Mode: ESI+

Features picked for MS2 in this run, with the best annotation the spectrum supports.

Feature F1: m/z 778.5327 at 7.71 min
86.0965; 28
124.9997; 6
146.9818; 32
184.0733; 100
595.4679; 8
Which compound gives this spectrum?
Ion formula C42H78NNaO8P+; adduct and structure open. Class: Glycerophospholipids. Estimated probability 0.97.
Assigned peaks: 86.0965 C5H12N+ | 146.9818 C2H5NaO4P+

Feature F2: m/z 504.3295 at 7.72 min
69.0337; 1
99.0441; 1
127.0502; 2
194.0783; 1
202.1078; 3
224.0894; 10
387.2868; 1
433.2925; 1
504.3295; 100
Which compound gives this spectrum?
Likely formula C27H47NO6 ([M+Na]+, ion C27H47NNaO6+). Estimated probability 0.90.
Assigned peaks: 69.0337 C4H5O+ | 99.0441 C5H7O2+ | 194.0783 C8H13NNaO3+ | 202.1078 C9H16NO4+ | 224.0894 C9H15NNaO4+ | 387.2868 C23H40NaO3+ | 433.2925 C24H42NaO5+ | 504.3295 precursor

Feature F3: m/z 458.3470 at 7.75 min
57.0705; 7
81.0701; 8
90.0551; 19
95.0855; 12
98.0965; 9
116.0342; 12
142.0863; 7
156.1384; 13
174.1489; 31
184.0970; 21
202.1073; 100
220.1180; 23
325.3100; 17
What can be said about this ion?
Likely formula C25H47NO6 ([M+H]+, ion C25H48NO6+). Estimated probability 0.95.
Assigned peaks: 57.0705 C4H9+ | 81.0701 C6H9+ | 90.0551 C3H8NO2+ | 95.0855 C7H11+ | 98.0965 C6H12N+ | 116.0342 C4H6NO3+ | 142.0863 C7H12NO2+ | 156.1384 C9H18NO+ | 174.1489 C9H20NO2+ | 184.0970 C9H14NO3+ | 202.1073 C9H16NO4+ | 220.1180 C9H18NO5+ | 325.3100 C21H41O2+
Ranked candidates for C25H47NO6 [M+H]+: CCCCCCCCCCCCCCCC(=O)OCC(C)(C)C(O)C(=O)NCCC(=O)O, p=0.46 | something else, p=0.54

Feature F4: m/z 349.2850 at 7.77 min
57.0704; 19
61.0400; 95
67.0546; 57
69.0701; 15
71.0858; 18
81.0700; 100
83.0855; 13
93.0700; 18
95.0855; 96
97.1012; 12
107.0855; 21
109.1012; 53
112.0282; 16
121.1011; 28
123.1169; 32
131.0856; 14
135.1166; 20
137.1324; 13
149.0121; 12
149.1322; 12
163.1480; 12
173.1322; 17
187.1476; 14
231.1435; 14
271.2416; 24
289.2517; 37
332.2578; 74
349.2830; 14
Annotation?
Ion formula C21H37N2O2+; adduct and structure open. Estimated probability 0.94.
Assigned peaks: 57.0704 C4H9+ | 67.0546 C5H7+ | 69.0701 C5H9+ | 71.0858 C5H11+ | 81.0700 C6H9+ | 83.0855 C6H11+ | 93.0700 C7H9+ | 95.0855 C7H11+ | 97.1012 C7H13+ | 107.0855 C8H11+ | 109.1012 C8H13+ | 121.1011 C9H13+ | 123.1169 C9H15+ | 131.0856 C10H11+ | 135.1166 C10H15+ | 137.1324 C10H17+ | 149.1322 C11H17+ | 163.1480 C12H19+ | 173.1322 C13H17+ | 187.1476 C14H19+ | 271.2416 C20H31+ | 289.2517 C20H33O+ | 332.2578 C21H34NO2+ | 349.2830 precursor

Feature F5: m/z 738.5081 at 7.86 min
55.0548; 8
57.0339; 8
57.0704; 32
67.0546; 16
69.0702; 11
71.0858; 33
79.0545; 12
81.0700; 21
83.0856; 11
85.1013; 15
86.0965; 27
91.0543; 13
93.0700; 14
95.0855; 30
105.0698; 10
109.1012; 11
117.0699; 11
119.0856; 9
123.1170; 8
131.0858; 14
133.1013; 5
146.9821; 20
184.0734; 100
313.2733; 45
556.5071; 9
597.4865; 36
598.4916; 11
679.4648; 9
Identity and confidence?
Ion formula C41H73NO8P+; adduct and structure open. Class: Glycerophospholipids. Estimated probability 1.00.
Assigned peaks: 55.0548 C4H7+ | 57.0339 C3H5O+ | 57.0704 C4H9+ | 67.0546 C5H7+ | 69.0702 C5H9+ | 71.0858 C5H11+ | 79.0545 C6H7+ | 81.0700 C6H9+ | 83.0856 C6H11+ | 85.1013 C6H13+ | 86.0965 C5H12N+ | 91.0543 C7H7+ | 93.0700 C7H9+ | 95.0855 C7H11+ | 105.0698 C8H9+ | 109.1012 C8H13+ | 117.0699 C9H9+ | 119.0856 C9H11+ | 123.1170 C9H15+ | 131.0858 C10H11+ | 133.1013 C10H13+ | 184.0734 C5H15NO4P+ | 313.2733 C19H37O3+ | 556.5071 C37H66NO2+
